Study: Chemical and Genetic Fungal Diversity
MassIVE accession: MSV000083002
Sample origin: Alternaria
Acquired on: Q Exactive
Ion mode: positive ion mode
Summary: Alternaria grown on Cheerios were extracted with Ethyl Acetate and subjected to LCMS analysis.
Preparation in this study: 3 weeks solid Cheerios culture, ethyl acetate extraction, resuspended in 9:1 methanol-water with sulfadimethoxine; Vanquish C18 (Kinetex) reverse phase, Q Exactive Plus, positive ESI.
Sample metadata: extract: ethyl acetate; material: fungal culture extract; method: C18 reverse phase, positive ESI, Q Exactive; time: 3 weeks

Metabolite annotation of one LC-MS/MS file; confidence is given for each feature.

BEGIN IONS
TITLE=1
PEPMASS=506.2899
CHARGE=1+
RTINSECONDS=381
107.0491 100 C7H7O+
123.0803 12 C8H11O+
168.1018 23 C9H14NO2+
255.2106 13 C19H27+
293.1902 11 C21H25O+
309.2210 14 C22H29O+ loss of C9H11NO4
443.2578 22 C30H35O3+ loss of CH5NO2
471.2528 24 C31H35O4+ loss of H2O + NH3
488.2763 51
506.2849 24 precursor
END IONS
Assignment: C31H40NO5+; most likely C31H39NO5 as [M+H]+. No structure assigned. Confidence 0.97.
Structure candidates for C31H39NO5 [M+H]+, most likely first: 0.32 Pyrrospirone A, CC1=CC2C(O)CC34CC(O)(Cc5ccc(cc5)OC5C(C2C3=O)C1C1(C)CC(C)CC(C)C51)N=C4O | 0.68 not listed

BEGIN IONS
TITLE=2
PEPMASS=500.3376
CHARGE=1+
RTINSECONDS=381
81.0699 18 C6H9+
95.0855 27 C7H11+
107.0492 100 C7H7O+
107.0855 14 C8H11+
109.1012 16 C8H13+
121.1012 18
133.0648 14 C9H9O+
168.1019 46 C9H14NO2+
339.2891 21 C21H39O3+ loss of C9H7NO2
482.3271 33 C30H44NO4+ loss of H2O
END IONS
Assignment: Tentative composition C30H46NO5+. Confidence 0.87.

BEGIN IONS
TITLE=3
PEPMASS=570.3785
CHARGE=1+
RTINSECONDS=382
85.0648 23 C5H9O+
107.0491 100 C7H7O+
109.1012 11 C8H13+
127.0754 11 C7H11O2+
133.0648 17 C9H9O+
150.0914 10 C9H12NO+
168.1019 58 C9H14NO2+
278.1388 12 C15H20NO4+
534.3580 13 C34H48NO4+ loss of 2 H2O
552.3688 17 C34H50NO5+ loss of H2O
END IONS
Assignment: The ion is C34H52NO6+. Confidence 0.95.

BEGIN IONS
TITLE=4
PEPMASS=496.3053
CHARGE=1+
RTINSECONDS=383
86.0964 8 C5H12N+
104.1070 3
107.0491 15 C7H7O+
124.9998 3
168.1019 10 C9H14NO2+
184.0734 100 C9H12O4+•
236.1492 18 C10H22NO5+
478.3542 3
END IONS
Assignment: The ion is best explained as C30H42NO5+.

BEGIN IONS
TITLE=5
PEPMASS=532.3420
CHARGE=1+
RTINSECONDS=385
107.0491 100 C7H7O+
109.1012 12 C8H13+
133.0648 18 C9H9O+
168.1019 41 C9H14NO2+
281.2263 39 C21H29+
305.2261 23 C23H29+
323.2367 21 C23H31O+
365.2474 14 C25H33O2+ loss of C9H13NO2
514.3328 24 C34H44NO3+ loss of H2O
532.3486 20
END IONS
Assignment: Formula only (level 4): ion C34H46NO4+; adduct uncertain.

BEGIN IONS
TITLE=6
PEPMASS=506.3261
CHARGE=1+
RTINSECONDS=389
107.0491 100 C7H7O+
119.0855 26 C9H11+
133.0649 17 C9H9O+
133.1012 45
145.1012 14 C11H13+
159.1168 11 C12H15+
168.1019 37 C9H14NO2+
173.1325 19 C13H17+
488.3192 19
506.3286 14 precursor
END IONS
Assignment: The ion is C32H44NO4+. This ion alone may not settle the call. Confidence 0.91.

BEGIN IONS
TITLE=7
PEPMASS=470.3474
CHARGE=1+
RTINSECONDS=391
70.0652 62 C4H8N+
81.0699 11 C6H9+
95.0856 14 C7H11+
107.0492 39 C7H7O+
116.0707 40 C5H10NO2+
121.1012 11
162.1125 30 C7H16NO3+
168.1020 13 C9H14NO2+
208.1180 100 C8H18NO5+
470.3476 72 precursor
END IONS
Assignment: The ion is C26H48NO6+. Confidence 0.95.

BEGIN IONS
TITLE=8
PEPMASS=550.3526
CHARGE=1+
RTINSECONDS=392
107.0492 100 C7H7O+
111.0805 20 C7H11O+
113.0961 17 C7H13O+
133.0648 16 C9H9O+
157.1013 14 C12H13+
168.1019 48 C9H14NO2+
227.1794 27 C17H23+
281.2262 18 C21H29+
532.3423 18 C34H46NO4+ loss of H2O
550.3480 29 precursor
END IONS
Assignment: Level 4: C34H48NO5+.

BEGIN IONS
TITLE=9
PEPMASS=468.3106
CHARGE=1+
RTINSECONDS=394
95.0856 25 C7H11+
107.0492 100 C7H7O+
109.1013 22 C8H13+
119.0856 28 C9H11+
121.1012 23
133.0648 23 C9H9O+
133.1013 24
161.1325 24 C12H17+
168.1020 26 C9H14NO2+
175.1482 24 C13H19+
END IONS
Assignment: C29H42NO4+; most likely C29H41NO4 as [M+H]+. No structure assigned. Confidence 0.79.

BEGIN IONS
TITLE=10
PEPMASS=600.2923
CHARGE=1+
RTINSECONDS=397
107.0492 8 C7H7O+
174.0526 2 C8H9NNaO2+
244.0582 2 C11H11NNaO4+
285.0606 2 C13H12NNaO5+•
540.3096 3
568.2846 8
572.3358 2
582.2808 11 C34H41NNaO6+ loss of H2O
583.2852 3
600.2945 100 precursor
END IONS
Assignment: C34H43NNaO7+; most likely C34H43NO7 as [M+Na]+. No structure assigned. Confidence 0.92.

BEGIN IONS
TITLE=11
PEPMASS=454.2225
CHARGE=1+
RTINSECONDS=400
105.0699 13 C8H9+
107.0492 25 C7H7O+
119.0856 16 C9H11+
133.1013 12
147.1169 9
173.1327 8 C13H17+
175.1482 100 C13H19+
176.1516 10
217.1588 16 C15H21O+
454.2166 14
END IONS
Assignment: The ion is C26H32NO6+. Confidence 0.96.

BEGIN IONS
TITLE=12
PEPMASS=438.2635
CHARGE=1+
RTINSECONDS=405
105.0699 18 C8H9+
107.0492 43 C7H7O+
119.0856 16 C9H11+
133.1012 10
168.1020 12 C9H14NO2+
175.1482 100 C13H19+
217.1588 11 C15H21O+
227.1795 13 C17H23+
229.1587 56 C16H21O+
245.1901 20 C17H25O+ loss of C10H11NO3
END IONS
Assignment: Tentative composition C27H36NO4+. Confidence 0.83.

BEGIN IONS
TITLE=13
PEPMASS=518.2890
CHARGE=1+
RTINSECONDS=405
95.0856 22 C7H11+
107.0492 100 C7H7O+
107.0856 20 C8H11+
109.1012 24 C8H13+
119.0856 29 C9H11+
133.1012 18
147.1169 20
168.1020 18 C9H14NO2+
227.1796 21 C17H23+
229.1953 17 C17H25+
END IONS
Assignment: C32H40NO5+; most likely C32H39NO5 as [M+H]+. No structure assigned. Confidence 0.94.
Structure candidates for C32H39NO5 [M+H]+, most likely first: 0.18 C=CC1(C)C=C(C)C2C3C(Oc4ccc(cc4)CC4(O)NC(=O)C5(OC45)C(=O)C31)C1C(C)CC(C)CC21C | 0.82 not listed

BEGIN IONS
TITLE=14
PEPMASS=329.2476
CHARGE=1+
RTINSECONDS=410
95.0855 26 C7H11+
107.0856 56 C8H11+
109.1012 39 C8H13+
119.0856 27 C9H11+
121.1012 49
135.1169 75
147.1169 30
149.1325 100 C11H17+ loss of C11H16O2
161.1325 41 C12H17+ loss of C10H16O2
329.2472 96 precursor
END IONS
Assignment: The ion is C22H33O2+. Confidence 1.00.

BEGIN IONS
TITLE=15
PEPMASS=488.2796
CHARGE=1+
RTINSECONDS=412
107.0491 62 C7H7O+
133.1012 15
147.1168 80
173.1324 19 C13H17+
187.1481 17 C14H19+
241.1951 32 C18H25+
255.2107 20 C19H27+
257.2263 23 C19H29+
283.2056 59 C20H27O+
488.2783 100 precursor
END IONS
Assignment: The ion is C31H38NO4+. Confidence 0.96.

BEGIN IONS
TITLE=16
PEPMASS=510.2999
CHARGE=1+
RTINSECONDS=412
107.0492 100 C7H7O+
109.1012 18 C8H13+
119.0856 33 C9H11+
157.1012 17 C12H13+
168.1020 25 C9H14NO2+
171.1168 29 C13H15+
227.1794 32 C17H23+
255.1744 87 C18H23O+
361.2158 27 C25H29O2+ loss of C9H11NO
510.3001 84 precursor
END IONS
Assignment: The ion is C34H40NO3+. This ion alone may not settle the call. Confidence 0.94.

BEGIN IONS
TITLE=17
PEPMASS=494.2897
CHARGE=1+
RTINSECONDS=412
107.0491 100 C7H7O+
133.0648 21 C9H9O+
168.1019 40 C9H14NO2+
187.1482 20 C14H19+
189.1274 39 C13H17O+
194.0813 23 C10H12NO3+
267.1743 13 C19H23O+
380.2218 55 C24H30NO3+ loss of C6H10O2
398.2323 20 C24H32NO4+ loss of C6H8O
476.2787 19 C30H38NO4+ loss of H2O
END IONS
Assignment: The ion is C30H40NO5+. Confidence 0.99.

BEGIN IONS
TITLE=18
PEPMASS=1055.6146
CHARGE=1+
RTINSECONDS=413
107.0491 29 C7H7O+
119.0855 31 C9H11+
229.1950 20 C17H25+
254.1175 16 C16H16NO2+
255.1742 45 C18H23O+
361.2159 19 C25H29O2+
482.3052 18 C33H40NO2+
510.3000 100 C34H40NO3+
511.2977 22
528.3107 36
END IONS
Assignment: The ion is C68H83N2O8+. This ion alone may not settle the call. Confidence 0.92.

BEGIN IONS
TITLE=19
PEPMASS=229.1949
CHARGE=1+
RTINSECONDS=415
107.0856 8 C8H11+ loss of C9H14
109.1012 12 C8H13+ loss of C9H12
119.0856 19 C9H11+ loss of C8H14
121.1012 6
123.1168 7 C9H15+ loss of C8H10
133.1012 8
159.1169 10 C12H15+ loss of C5H10
161.1324 6 C12H17+ loss of C5H8
173.1325 17 C13H17+ loss of C4H8
229.1951 100 precursor
END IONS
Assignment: The ion is C17H25+. Confidence 0.99.

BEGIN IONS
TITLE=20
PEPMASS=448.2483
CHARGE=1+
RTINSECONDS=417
107.0492 55 C7H7O+
133.0648 13 C9H9O+
149.0597 8 C9H9O2+
213.1638 10 C16H21+
215.1795 13 C16H23+
241.1587 56 C17H21O+
297.1849 8 C20H25O2+ loss of C8H9NO2
430.2375 8 C28H32NO3+ loss of H2O
431.2215 40 C28H31O4+ loss of NH3
448.2472 100 precursor
END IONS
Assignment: The ion is C28H34NO4+. Confidence 1.00.
Structure candidates for C28H33NO4 [M+H]+, most likely first: 0.13 Hirsutellone B, C=CC1C=CC2C3CC(C)CCC3C3Oc4ccc(cc4)CC4(O)CC(C(=O)N4)C(=O)C1C23 | 0.06 CC=CC1C=CC2C3CCCCC3C3Oc4ccc(cc4)CC4(O)CC(C(=O)N4)C(=O)C1C23 | 0.04 C=CC1C=CC2C3CC(C)CCC3C3OC4=CC=C(CC4)CC4C(=O)NC(=O)C4C(=O)C1C23 | 0.03 C=CC1C=CC2C3CC(C)CCC3C3Oc4ccc(cc4)CC(O)C=C(C(N)=O)C(=O)C1C23 | 0.74 not listed

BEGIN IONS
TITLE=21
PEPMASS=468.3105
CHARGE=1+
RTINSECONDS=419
107.0492 100 C7H7O+
109.1012 14 C8H13+
119.0856 16 C9H11+
139.0390 20 C7H7O3+
168.1019 27 C9H14NO2+
173.1325 22 C13H17+
235.1327 38 C14H19O3+
241.1950 15 C18H25+
335.2368 34 C24H31O+ loss of C5H11NO3
336.2400 14
END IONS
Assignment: C29H42NO4+; most likely C29H41NO4 as [M+H]+. No structure assigned. Confidence 0.79.

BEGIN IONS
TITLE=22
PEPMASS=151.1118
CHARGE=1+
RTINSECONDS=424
67.0544 8 C5H7+ loss of C5H8O
81.0699 9 C6H9+ loss of C4H6O
88.0042 8
107.0856 9 C8H11+ loss of C2H4O
109.1012 100 C8H13+ loss of C2H2O
110.0600 29
110.1045 7
111.0202 18
123.1168 8 C9H15+ loss of CO
151.1117 28 precursor
END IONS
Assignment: The ion is C10H15O+. Confidence 1.00.

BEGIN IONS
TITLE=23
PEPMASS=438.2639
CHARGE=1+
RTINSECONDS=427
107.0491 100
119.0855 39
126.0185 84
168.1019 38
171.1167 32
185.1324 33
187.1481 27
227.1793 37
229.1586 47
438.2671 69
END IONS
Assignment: Not annotated.

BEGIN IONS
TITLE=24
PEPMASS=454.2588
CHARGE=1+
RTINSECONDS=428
107.0491 100 C7H7O+
133.0648 15 C9H9O+
150.0913 9 C9H12NO+
163.1117 12 C11H15O+
168.1019 36 C9H14NO2+
187.1118 15 C13H15O+
203.1432 18 C14H19O+
227.1431 19 C16H19O+
378.2062 17 C24H28NO3+ loss of C3H8O2
436.2479 34 C27H34NO4+ loss of H2O
END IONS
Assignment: The ion is C27H36NO5+. Confidence 1.00.

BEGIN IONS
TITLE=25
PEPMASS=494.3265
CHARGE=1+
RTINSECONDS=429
107.0492 100 C7H7O+
109.1013 13 C8H13+
133.0649 14 C9H9O+
168.1019 58 C9H14NO2+
173.1325 14 C13H17+
187.1483 17 C14H19+
243.2108 94 C18H27+
267.2108 51 C20H27+
285.2213 18 C20H29O+
476.3189 25
END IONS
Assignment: Tentative composition C31H44NO4+. Confidence 0.79.

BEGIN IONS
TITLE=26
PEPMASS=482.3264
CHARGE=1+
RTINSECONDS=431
107.0492 100 C7H7O+
107.0855 17 C8H11+
109.1012 21 C8H13+
119.0856 17 C9H11+
121.1012 19
156.1384 43 C9H18NO+
168.1019 46 C9H14NO2+
170.1539 22 C10H20NO+
255.2108 30 C19H27+
464.3174 21 C30H42NO3+ loss of H2O
END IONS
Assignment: C30H44NO4+; most likely C30H43NO4 as [M+H]+. No structure assigned. Confidence 0.79.

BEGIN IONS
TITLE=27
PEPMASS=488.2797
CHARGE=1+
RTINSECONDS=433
95.0855 15 C7H11+
107.0492 100 C7H7O+
123.1168 16 C9H15+
168.1019 14 C9H14NO2+
232.0605 15 C12H10NO4+
241.1950 28 C18H25+
255.2108 14 C19H27+
364.2263 18 C24H30NO2+ loss of C7H8O2
382.2371 18 C24H32NO3+ loss of C7H6O
470.2675 43 C31H36NO3+ loss of H2O
END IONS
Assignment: The ion is C31H38NO4+. Confidence 1.00.

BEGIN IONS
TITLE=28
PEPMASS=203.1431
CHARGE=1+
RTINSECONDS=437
81.0699 9 C6H9+ loss of C8H10O
105.0699 11 C8H9+ loss of C6H10O
119.0856 14 C9H11+ loss of C5H8O
133.1012 12
143.0856 12 C11H11+ loss of C3H8O
147.1168 11
159.1168 12 C12H15+ loss of C2H4O
175.1481 25 C13H19+ loss of CO
185.1325 35 C14H17+ loss of H2O
203.1430 100 precursor
END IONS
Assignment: The ion is C14H19O+. Confidence 1.00.

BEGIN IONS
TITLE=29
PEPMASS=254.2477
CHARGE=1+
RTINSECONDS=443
57.0702 11 C4H9+ loss of C12H23NO
69.0700 16 C5H9+ loss of C11H23NO
71.0856 10 C5H11+ loss of C11H21NO
81.0699 12 C6H9+ loss of C10H23NO
83.0855 18 C6H11+ loss of C10H21NO
95.0855 13 C7H11+ loss of C9H21NO
97.1012 15 C7H13+ loss of C9H19NO
109.1012 10 C8H13+ loss of C8H19NO
219.2109 13 C16H27+ loss of H2O + NH3
254.2478 100 precursor
END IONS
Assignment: The ion is C16H32NO+. Likely class: Fatty Acyls. Confidence 1.00.

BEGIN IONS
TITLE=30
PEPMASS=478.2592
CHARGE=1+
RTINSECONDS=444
107.0491 18 C7H7O+
119.0856 13 C9H11+
171.1168 24 C13H15+
189.0546 28 C11H9O3+
227.1794 26 C17H23+
229.1950 13 C17H25+
255.1743 100 C18H23O+
442.2375 14 C29H32NO3+ loss of 2 H2O
460.2480 17 C29H34NO4+ loss of H2O
478.2581 25 precursor
END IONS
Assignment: The ion is C29H36NO5+. Confidence 0.99.

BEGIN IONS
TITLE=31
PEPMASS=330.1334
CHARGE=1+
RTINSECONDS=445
109.1013 6 C8H13+
123.0805 8 C8H11O+
149.0598 37 C9H9O2+ loss of C9H11NO3
204.0657 11 C11H10NO3+ loss of C7H10O2
205.0735 56 C11H11NO3+•
206.0811 35 C11H12NO3+ loss of C7H8O2
241.1224 12 C16H17O2+ loss of C2H3NO3
269.1176 7 C17H17O3+ loss of CH3NO2
312.1231 47 C18H18NO4+ loss of H2O
330.1336 100 precursor
END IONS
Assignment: Tentative composition C18H20NO5+. Confidence 0.89.

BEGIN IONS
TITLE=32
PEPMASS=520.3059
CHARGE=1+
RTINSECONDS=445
107.0492 100 C7H7O+
107.0856 16 C8H11+
109.1013 24 C8H13+
135.1169 31
147.1169 20
149.1326 24 C11H17+
168.1020 19 C9H14NO2+
257.2265 30 C19H29+
269.2266 25 C20H29+
502.2906 24
END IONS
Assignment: C32H42NO5+; most likely C32H41NO5 as [M+H]+. No structure assigned. Confidence 0.96.

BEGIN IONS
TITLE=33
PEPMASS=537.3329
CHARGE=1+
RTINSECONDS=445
107.0492 100 C7H7O+
107.0856 14 C8H11+
109.1013 24 C8H13+
121.1012 14
135.1169 24
147.1169 21
149.1326 22 C11H17+
257.2265 29 C19H29+
281.2262 16 C21H29+
502.2950 23 C32H40NO4+ loss of H2O + NH3
END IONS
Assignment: The ion is C32H45N2O5+. This ion alone may not settle the call. Confidence 0.91.

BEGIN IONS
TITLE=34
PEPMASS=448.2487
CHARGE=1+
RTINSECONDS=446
107.0492 34 C7H7O+
119.0856 11 C9H11+
191.0704 13 C11H11O3+
213.1639 15 C16H21+
215.1795 15 C16H23+
241.1587 100 C17H21O+
242.1622 12
314.1387 21 C18H20NO4+ loss of C10H14
431.2217 11 C28H31O4+ loss of NH3
448.2492 22 precursor
END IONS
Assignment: The ion is C28H34NO4+. Confidence 1.00.

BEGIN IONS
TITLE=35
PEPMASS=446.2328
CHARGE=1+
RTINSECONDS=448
107.0492 54 C7H7O+
126.0186 67 C5H4NO3+
157.1012 62 C12H13+
204.0656 97 C11H10NO3+
213.1638 100 C16H21+
215.1795 39 C16H23+
242.0812 56 C14H12NO3+
295.1690 32 C20H23O2+ loss of C8H9NO2
338.1751 65 C21H24NO3+ loss of C7H8O
340.1904 58 C21H26NO3+ loss of C7H6O
END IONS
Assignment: C28H32NO4+; most likely C28H31NO4 as [M+H]+. No structure assigned. Confidence 0.85.
Structure candidates for C28H31NO4 [M+H]+, most likely first: 0.23 Hirsutellone A, C=CC1C=CC2C3CC(C)CCC3C3Oc4ccc(cc4)CC4C(=O)NC(=O)C4C(=O)C1C23 | 0.09 C=CC1C=CC2C3CC(C)CCC3C3Oc4ccc(cc4)CC4(O)C=C(C(=O)N4)C(=O)C1C23 | 0.68 not listed

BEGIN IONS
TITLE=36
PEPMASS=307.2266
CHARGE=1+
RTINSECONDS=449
79.0543 29 C6H7+
81.0700 43 C6H9+
91.0543 29 C7H7+
93.0700 30 C7H9+
107.0492 67 C7H7O+
117.0700 29 C9H9+ loss of C10H22O3
131.0857 44 C10H11+ loss of C9H20O3
133.1013 100
161.0962 59 C11H13O+ loss of C8H18O2
173.1326 81 C13H17+ loss of C6H14O3
END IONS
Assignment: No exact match. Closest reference: Androsterone, CC12CCC3C(CCC4CC(O)CCC43C)C1CCC2=O ([M+H]+ 291.2319), shifted by +15.9949 (+O). Formula C19H30O3, [M+H]+. The scaffold is a hypothesis.

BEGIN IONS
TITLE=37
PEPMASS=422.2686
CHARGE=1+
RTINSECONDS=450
95.0855 67 C7H11+
107.0855 31 C8H11+
109.1012 47 C8H13+
119.0855 37 C9H11+
126.0185 100 C5H4NO3+
133.1012 52
147.1168 29
173.1325 33 C13H17+
354.2061 30 C22H28NO3+ loss of C5H8
422.2692 83 precursor
END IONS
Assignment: The ion is C27H36NO3+. Confidence 0.95.

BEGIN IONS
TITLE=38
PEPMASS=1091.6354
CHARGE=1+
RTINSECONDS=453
107.0492 100 C7H7O+
107.0856 37 C8H11+
109.1013 38 C8H13+
133.1013 33
135.1169 46
147.1169 37
149.1326 33 C11H17+
229.1952 37 C17H25+
283.2421 53 C21H31+
528.3110 41
END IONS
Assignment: The ion is C68H87N2O10+. This ion alone may not settle the call. Confidence 0.95.
